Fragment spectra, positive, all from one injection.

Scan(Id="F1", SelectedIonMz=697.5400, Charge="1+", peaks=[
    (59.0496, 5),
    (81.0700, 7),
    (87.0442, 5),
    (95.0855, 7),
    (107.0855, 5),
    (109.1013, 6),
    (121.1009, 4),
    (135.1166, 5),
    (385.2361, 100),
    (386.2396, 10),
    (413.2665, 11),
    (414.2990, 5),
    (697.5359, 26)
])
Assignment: The ion is C44H73O6+. This ion alone may not settle the call. Retention 7.2 min.
Fragment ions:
  59.0496: C3H7O+
  81.0700: C6H9+
  87.0442: C4H7O2+
  95.0855: C7H11+
  107.0855: C8H11+
  109.1013: C8H13+
  385.2361: C24H33O4+
  413.2665: C26H37O4+
  697.5359: C44H73O6+ (precursor)

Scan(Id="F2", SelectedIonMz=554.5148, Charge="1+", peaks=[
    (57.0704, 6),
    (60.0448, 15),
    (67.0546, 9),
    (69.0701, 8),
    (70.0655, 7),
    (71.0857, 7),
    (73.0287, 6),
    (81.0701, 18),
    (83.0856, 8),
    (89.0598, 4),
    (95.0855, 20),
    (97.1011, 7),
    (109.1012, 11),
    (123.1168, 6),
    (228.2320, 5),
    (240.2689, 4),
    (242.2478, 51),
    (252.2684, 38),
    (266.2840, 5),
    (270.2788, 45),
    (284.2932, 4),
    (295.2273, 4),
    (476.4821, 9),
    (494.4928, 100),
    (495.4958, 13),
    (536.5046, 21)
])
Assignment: C34H68NO4+; most likely C34H67NO4 as [M+H]+. No structure assigned. Retention 7.5 min.
Fragment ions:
  57.0704: C4H9+
  60.0448: C2H6NO+
  67.0546: C5H7+
  69.0701: C5H9+
  70.0655: C4H8N+
  71.0857: C5H11+
  73.0287: C3H5O2+
  81.0701: C6H9+
  83.0856: C6H11+
  95.0855: C7H11+
  97.1011: C7H13+
  109.1012: C8H13+
  123.1168: C9H15+
  228.2320: C14H30NO+
  240.2689: C16H34N+
  242.2478: C15H32NO+
  252.2684: C17H34N+
  266.2840: C18H36N+
  270.2788: C17H36NO+
  284.2932: C18H38NO+
  295.2273: C18H31O3+
  476.4821: C32H62NO+ (loss of C2H6O3)
  494.4928: C32H64NO2+ (loss of C2H4O2)
  536.5046: C34H66NO3+ (loss of H2O)

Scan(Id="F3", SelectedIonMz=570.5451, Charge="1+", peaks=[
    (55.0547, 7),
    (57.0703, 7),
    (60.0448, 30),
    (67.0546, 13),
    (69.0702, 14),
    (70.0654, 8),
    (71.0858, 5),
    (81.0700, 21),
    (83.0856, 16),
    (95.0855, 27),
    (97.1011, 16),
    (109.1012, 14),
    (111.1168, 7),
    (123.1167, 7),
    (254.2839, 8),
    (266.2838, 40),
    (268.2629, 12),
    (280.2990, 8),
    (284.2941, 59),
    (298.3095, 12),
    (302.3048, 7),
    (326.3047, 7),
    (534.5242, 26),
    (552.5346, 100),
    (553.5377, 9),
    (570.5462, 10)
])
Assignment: C35H72NO4+; most likely C35H71NO4 as [M+H]+. No structure assigned. Likely class: Sphingolipids. Retention 7.6 min.
Fragment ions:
  55.0547: C4H7+
  57.0703: C4H9+
  60.0448: C2H6NO+
  67.0546: C5H7+
  69.0702: C5H9+
  70.0654: C4H8N+
  71.0858: C5H11+
  81.0700: C6H9+
  83.0856: C6H11+
  95.0855: C7H11+
  97.1011: C7H13+
  109.1012: C8H13+
  111.1168: C8H15+
  123.1167: C9H15+
  254.2839: C17H36N+
  266.2838: C18H36N+
  268.2629: C17H34NO+
  280.2990: C19H38N+
  284.2941: C18H38NO+
  298.3095: C19H40NO+
  302.3048: C18H40NO2+
  326.3047: C20H40NO2+
  534.5242: C35H68NO2+ (loss of 2 H2O)
  552.5346: C35H70NO3+ (loss of H2O)
  570.5462: C35H72NO4+ (precursor)

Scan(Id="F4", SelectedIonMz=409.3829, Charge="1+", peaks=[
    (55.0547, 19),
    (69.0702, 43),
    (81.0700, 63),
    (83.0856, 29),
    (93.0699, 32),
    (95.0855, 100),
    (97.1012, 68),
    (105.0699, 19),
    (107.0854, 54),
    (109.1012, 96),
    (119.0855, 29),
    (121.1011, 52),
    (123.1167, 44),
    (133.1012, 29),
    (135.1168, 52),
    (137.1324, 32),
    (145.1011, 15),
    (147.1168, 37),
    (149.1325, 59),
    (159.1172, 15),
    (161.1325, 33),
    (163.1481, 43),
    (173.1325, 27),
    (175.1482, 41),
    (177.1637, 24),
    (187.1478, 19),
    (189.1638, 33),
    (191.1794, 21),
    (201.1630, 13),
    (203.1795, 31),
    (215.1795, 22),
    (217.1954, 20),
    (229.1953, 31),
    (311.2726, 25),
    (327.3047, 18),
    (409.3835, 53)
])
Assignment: The ion is C30H49+. Retention 7.6 min.
Fragment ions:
  55.0547: C4H7+
  69.0702: C5H9+
  81.0700: C6H9+
  83.0856: C6H11+
  93.0699: C7H9+
  95.0855: C7H11+
  97.1012: C7H13+
  105.0699: C8H9+
  107.0854: C8H11+
  109.1012: C8H13+
  119.0855: C9H11+
  123.1167: C9H15+
  137.1324: C10H17+
  149.1325: C11H17+
  159.1172: C12H15+
  161.1325: C12H17+
  163.1481: C12H19+
  173.1325: C13H17+
  175.1482: C13H19+
  177.1637: C13H21+
  187.1478: C14H19+
  189.1638: C14H21+
  191.1794: C14H23+
  201.1630: C15H21+
  203.1795: C15H23+
  215.1795: C16H23+
  217.1954: C16H25+
  229.1953: C17H25+
  311.2726: C23H35+ (loss of C7H14)
  327.3047: C24H39+ (loss of C6H10)
  409.3835: C30H49+ (precursor)

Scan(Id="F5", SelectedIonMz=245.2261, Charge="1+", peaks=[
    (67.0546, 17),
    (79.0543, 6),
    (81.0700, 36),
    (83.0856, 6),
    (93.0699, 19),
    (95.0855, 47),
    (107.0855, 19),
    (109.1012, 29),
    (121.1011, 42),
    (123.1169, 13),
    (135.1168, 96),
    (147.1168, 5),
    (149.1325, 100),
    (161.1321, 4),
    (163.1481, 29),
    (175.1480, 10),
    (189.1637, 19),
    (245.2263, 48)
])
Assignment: The ion is C18H29+. Retention 7.7 min.
Fragment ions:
  67.0546: C5H7+
  79.0543: C6H7+
  81.0700: C6H9+
  83.0856: C6H11+
  93.0699: C7H9+
  95.0855: C7H11+
  107.0855: C8H11+
  109.1012: C8H13+
  123.1169: C9H15+
  149.1325: C11H17+ (loss of C7H12)
  161.1321: C12H17+ (loss of C6H12)
  163.1481: C12H19+ (loss of C6H10)
  175.1480: C13H19+ (loss of C5H10)
  189.1637: C14H21+ (loss of C4H8)
  245.2263: C18H29+ (precursor)

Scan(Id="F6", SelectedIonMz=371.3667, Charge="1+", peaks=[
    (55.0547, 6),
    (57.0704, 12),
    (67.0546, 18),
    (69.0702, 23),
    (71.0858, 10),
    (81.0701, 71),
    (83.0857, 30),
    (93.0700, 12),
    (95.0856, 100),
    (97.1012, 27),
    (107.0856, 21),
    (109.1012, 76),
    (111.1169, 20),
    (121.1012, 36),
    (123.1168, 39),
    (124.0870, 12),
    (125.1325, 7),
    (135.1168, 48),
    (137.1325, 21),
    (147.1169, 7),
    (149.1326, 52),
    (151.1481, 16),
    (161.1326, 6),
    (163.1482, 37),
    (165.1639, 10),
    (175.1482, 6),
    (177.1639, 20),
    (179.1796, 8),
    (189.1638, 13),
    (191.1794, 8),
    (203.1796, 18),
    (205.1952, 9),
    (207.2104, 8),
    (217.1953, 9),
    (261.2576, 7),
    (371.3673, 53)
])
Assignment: The ion is C27H47+. Likely class: Steroids and steroid derivatives. Retention 7.8 min.
Fragment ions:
  55.0547: C4H7+
  57.0704: C4H9+
  67.0546: C5H7+
  69.0702: C5H9+
  71.0858: C5H11+
  81.0701: C6H9+
  83.0857: C6H11+
  93.0700: C7H9+
  95.0856: C7H11+
  97.1012: C7H13+
  107.0856: C8H11+
  109.1012: C8H13+
  111.1169: C8H15+
  123.1168: C9H15+
  125.1325: C9H17+
  137.1325: C10H17+
  149.1326: C11H17+
  151.1481: C11H19+
  161.1326: C12H17+
  163.1482: C12H19+
  165.1639: C12H21+
  175.1482: C13H19+
  177.1639: C13H21+
  179.1796: C13H23+
  189.1638: C14H21+
  191.1794: C14H23+
  203.1796: C15H23+
  205.1952: C15H25+
  207.2104: C15H27+
  217.1953: C16H25+
  261.2576: C19H33+
  371.3673: C27H47+ (precursor)

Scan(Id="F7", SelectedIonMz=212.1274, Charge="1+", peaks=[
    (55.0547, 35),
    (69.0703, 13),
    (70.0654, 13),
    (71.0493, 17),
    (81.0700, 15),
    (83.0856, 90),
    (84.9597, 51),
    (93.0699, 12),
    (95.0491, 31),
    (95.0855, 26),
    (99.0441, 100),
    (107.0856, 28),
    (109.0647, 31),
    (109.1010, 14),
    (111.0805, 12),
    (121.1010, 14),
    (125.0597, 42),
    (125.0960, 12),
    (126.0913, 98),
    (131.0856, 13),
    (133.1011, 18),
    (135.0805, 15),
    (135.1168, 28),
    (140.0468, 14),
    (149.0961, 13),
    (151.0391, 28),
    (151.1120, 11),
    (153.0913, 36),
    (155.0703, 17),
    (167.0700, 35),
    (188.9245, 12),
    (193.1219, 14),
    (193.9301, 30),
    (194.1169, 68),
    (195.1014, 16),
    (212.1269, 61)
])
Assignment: The ion is C11H18NO3+. Retention 8.5 min.
Fragment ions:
  55.0547: C4H7+
  69.0703: C5H9+
  70.0654: C4H8N+
  71.0493: C4H7O+
  81.0700: C6H9+
  83.0856: C6H11+
  93.0699: C7H9+
  95.0491: C6H7O+
  95.0855: C7H11+
  99.0441: C5H7O2+
  107.0856: C8H11+
  109.0647: C7H9O+
  109.1010: C8H13+
  111.0805: C7H11O+
  125.0597: C7H9O2+ (loss of C4H9NO)
  126.0913: C7H12NO+ (loss of C4H6O2)
  131.0856: C10H11+ (loss of CH7NO3)
  135.0805: C9H11O+ (loss of C2H7NO2)
  140.0468: C7H8O3+•
  149.0961: C10H13O+ (loss of CH5NO2)
  151.1120: C10H15O+ (loss of CH3NO2)
  153.0913: C9H13O2+ (loss of C2H5NO)
  155.0703: C8H11O3+ (loss of C3H7N)
  167.0700: C9H11O3+ (loss of C2H7N)
  194.1169: C11H16NO2+ (loss of H2O)
  195.1014: C11H15O3+ (loss of NH3)
  212.1269: C11H18NO3+ (precursor)

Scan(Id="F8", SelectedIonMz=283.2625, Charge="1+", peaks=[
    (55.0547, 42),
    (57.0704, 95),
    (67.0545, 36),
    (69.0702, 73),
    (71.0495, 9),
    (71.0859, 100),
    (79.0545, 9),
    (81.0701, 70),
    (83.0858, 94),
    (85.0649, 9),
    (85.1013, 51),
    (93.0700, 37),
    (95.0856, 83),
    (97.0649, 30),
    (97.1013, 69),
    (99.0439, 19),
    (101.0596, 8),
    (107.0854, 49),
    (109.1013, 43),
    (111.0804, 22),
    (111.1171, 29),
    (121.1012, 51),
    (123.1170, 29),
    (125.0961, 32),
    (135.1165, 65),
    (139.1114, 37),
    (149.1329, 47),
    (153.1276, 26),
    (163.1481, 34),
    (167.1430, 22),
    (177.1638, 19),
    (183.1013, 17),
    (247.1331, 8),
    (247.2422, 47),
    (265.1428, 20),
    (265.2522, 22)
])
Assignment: The ion is C18H35O2+. Likely class: Fatty Acyls. Retention 8.6 min.
Fragment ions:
  55.0547: C4H7+
  57.0704: C4H9+
  67.0545: C5H7+
  69.0702: C5H9+
  71.0495: C4H7O+
  71.0859: C5H11+
  79.0545: C6H7+
  81.0701: C6H9+
  83.0858: C6H11+
  85.0649: C5H9O+
  85.1013: C6H13+
  93.0700: C7H9+
  95.0856: C7H11+
  97.0649: C6H9O+
  97.1013: C7H13+
  99.0439: C5H7O2+
  101.0596: C5H9O2+
  107.0854: C8H11+
  109.1013: C8H13+
  111.0804: C7H11O+
  111.1171: C8H15+
  123.1170: C9H15+
  139.1114: C9H15O+
  149.1329: C11H17+
  153.1276: C10H17O+
  167.1430: C11H19O+
  247.2422: C18H31+ (loss of 2 H2O)
  265.2522: C18H33O+ (loss of H2O)

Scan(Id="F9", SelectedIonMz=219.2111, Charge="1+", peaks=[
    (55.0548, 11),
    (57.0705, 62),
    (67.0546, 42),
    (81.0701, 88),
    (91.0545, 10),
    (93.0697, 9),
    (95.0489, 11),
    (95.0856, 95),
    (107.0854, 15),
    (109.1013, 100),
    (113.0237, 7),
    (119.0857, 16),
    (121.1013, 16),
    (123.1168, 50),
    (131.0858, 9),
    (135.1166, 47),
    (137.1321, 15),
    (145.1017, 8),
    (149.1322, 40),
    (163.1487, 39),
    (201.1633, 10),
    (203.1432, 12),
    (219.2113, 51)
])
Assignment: The ion is C16H27+. Retention 8.6 min.
Fragment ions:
  55.0548: C4H7+
  57.0705: C4H9+
  67.0546: C5H7+
  81.0701: C6H9+
  91.0545: C7H7+
  93.0697: C7H9+
  95.0856: C7H11+
  107.0854: C8H11+
  109.1013: C8H13+
  119.0857: C9H11+
  123.1168: C9H15+ (loss of C7H12)
  137.1321: C10H17+ (loss of C6H10)
  149.1322: C11H17+ (loss of C5H10)
  163.1487: C12H19+ (loss of C4H8)
  219.2113: C16H27+ (precursor)

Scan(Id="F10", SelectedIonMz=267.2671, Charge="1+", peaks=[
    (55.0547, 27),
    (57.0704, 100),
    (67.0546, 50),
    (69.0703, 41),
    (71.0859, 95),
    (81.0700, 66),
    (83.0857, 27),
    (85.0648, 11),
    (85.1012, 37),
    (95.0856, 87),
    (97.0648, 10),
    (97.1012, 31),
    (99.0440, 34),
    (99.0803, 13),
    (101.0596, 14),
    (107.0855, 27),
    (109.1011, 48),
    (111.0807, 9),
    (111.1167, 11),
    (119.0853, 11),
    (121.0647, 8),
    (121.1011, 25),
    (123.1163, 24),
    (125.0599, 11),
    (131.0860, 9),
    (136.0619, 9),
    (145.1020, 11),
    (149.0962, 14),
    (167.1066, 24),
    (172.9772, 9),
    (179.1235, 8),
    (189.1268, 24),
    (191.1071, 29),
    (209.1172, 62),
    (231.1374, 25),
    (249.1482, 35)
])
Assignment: The ion is C18H35O+. Retention 8.7 min.
Fragment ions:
  55.0547: C4H7+
  57.0704: C4H9+
  67.0546: C5H7+
  69.0703: C5H9+
  71.0859: C5H11+
  81.0700: C6H9+
  83.0857: C6H11+
  85.0648: C5H9O+
  85.1012: C6H13+
  95.0856: C7H11+
  97.0648: C6H9O+
  97.1012: C7H13+
  99.0803: C6H11O+
  107.0855: C8H11+
  109.1011: C8H13+
  111.0807: C7H11O+
  111.1167: C8H15+
  123.1163: C9H15+

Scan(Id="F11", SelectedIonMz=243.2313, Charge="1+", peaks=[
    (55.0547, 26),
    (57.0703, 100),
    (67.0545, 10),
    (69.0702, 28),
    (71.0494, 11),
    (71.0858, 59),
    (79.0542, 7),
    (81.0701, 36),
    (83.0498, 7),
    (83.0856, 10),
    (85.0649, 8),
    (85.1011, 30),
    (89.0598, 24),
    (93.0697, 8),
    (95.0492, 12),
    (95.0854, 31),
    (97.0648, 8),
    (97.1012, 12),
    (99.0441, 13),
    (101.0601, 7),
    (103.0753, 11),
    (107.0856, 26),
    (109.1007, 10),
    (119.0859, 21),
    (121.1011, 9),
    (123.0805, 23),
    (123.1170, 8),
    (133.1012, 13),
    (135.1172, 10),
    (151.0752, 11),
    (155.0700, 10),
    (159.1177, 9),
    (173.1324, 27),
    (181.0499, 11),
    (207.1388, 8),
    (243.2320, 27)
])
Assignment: Tentative: Pentadecanoic acid (C15H30O2, [M+H]+), CCCCCCCCCCCCCCC(=O)O, or a close isomer. Lipid shorthand: FA 15:0. Branching and double-bond position are not determined by this spectrum. Compound class: Fatty Acyls. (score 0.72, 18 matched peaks). Retention 8.7 min.
Fragment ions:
  55.0547: C4H7+
  57.0703: C4H9+
  67.0545: C5H7+
  69.0702: C5H9+
  71.0494: C4H7O+
  71.0858: C5H11+
  79.0542: C6H7+
  81.0701: C6H9+
  83.0498: C5H7O+
  83.0856: C6H11+
  85.1011: C6H13+
  93.0697: C7H9+
  95.0854: C7H11+
  97.0648: C6H9O+
  97.1012: C7H13+
  103.0753: C5H11O2+
  243.2320: C15H31O2+ (precursor)

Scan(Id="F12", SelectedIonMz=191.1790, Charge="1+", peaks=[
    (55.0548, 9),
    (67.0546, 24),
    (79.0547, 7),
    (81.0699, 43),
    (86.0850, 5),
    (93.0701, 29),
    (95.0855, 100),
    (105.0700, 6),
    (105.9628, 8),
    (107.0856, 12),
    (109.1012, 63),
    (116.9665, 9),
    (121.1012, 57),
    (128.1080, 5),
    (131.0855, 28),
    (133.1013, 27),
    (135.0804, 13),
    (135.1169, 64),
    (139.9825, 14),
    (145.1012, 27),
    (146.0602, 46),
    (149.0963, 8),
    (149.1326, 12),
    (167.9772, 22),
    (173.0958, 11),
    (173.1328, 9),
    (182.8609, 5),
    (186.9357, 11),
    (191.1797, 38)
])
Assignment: The ion is C14H23+. Retention 9.0 min.
Fragment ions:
  55.0548: C4H7+
  67.0546: C5H7+
  79.0547: C6H7+
  81.0699: C6H9+
  93.0701: C7H9+ (loss of C7H14)
  95.0855: C7H11+ (loss of C7H12)
  105.0700: C8H9+ (loss of C6H14)
  107.0856: C8H11+ (loss of C6H12)
  109.1012: C8H13+ (loss of C6H10)
  149.1326: C11H17+ (loss of C3H6)
  191.1797: C14H23+ (precursor)

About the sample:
Source: Homo sapiens
Acquired on: Q Exactive
Study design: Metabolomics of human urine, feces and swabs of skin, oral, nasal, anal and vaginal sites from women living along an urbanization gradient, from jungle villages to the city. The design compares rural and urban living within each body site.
Method: C18 positive ESI, Q Exactive
Extract: ethanol-water (9:1)
Material: feces
Clinical group: healthy
Dataset: Amerindians UrbanizationGradient
Accession: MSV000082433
